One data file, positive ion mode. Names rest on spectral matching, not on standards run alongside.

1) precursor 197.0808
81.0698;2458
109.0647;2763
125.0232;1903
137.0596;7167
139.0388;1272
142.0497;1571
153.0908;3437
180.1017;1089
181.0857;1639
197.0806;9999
Ion C10H13O4+, likely [M+H]+ of C10H12O4; structure open. Confidence 0.92. Observed at 1.0 min.
Annotated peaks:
197.0806 C10H13O4+ precursor
153.0908 C9H13O2+
139.0388 C7H7O3+
137.0596 C8H9O2+
125.0232 C6H5O3+
109.0647 C7H9O+
81.0698 C6H9+

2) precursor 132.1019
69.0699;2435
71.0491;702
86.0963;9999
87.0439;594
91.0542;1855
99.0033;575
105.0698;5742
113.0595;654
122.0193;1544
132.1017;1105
Ion C6H14NO2+, likely [M+H]+ of C6H13NO2; structure open. Class: Carboxylic acids and derivatives. Confidence 0.97. Observed at 1.0 min.
Structure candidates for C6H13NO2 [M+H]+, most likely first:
15% Leucine, CC(C)CC(N)C(=O)O
4% Isoleucine, CCC(C)C(N)C(=O)O
4% Norleucine, CCCCC(N)C(=O)O
77% other
Annotated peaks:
132.1017 C6H14NO2+ precursor
87.0439 C4H7O2+
86.0963 C5H12N+
71.0491 C4H7O+
69.0699 C5H9+

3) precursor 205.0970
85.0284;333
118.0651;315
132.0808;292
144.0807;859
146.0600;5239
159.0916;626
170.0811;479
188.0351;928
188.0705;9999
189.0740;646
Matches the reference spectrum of Tryptophan. Formula C11H12N2O2, ion [M+H]+, structure NC(Cc1c[nH]c2ccccc12)C(=O)O. The isomer O=C(O)CNCc1c[nH]c2ccccc12 fits about as well. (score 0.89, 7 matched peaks). Observed at 1.0 min.
Annotated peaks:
188.0705 C11H10NO2+
159.0916 C10H11N2+
146.0600 C9H8NO+
144.0807 C10H10N+
132.0808 C9H10N+
118.0651 C8H8N+

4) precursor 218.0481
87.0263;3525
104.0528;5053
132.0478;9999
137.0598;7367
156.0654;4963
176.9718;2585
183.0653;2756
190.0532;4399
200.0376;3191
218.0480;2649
Ion formula probably C8H12NO4S+. Confidence 0.78. Observed at 1.0 min.
Annotated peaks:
218.0480 C8H12NO4S+ precursor
200.0376 C8H10NO3S+
190.0532 C7H12NO3S+
156.0654 C7H10NO3+
137.0598 C8H9O2+
132.0478 C5H10NOS+
104.0528 C4H10NS+
87.0263 C4H7S+

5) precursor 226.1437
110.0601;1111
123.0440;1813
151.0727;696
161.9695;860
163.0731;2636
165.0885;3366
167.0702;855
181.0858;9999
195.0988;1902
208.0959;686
Ion formula C12H20NO3+; adduct and structure open. Confidence 0.99. Observed at 1.1 min.
Annotated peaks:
181.0858 C10H13O3+
167.0702 C9H11O3+
123.0440 C7H7O2+

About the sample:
Source: Alternaria
Mass spectrometer: Q Exactive
Method: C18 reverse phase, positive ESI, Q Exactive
Extract: ethyl acetate
Material: fungal culture extract
Time: 3 weeks
Dataset: Chemical and Genetic Fungal Diversity
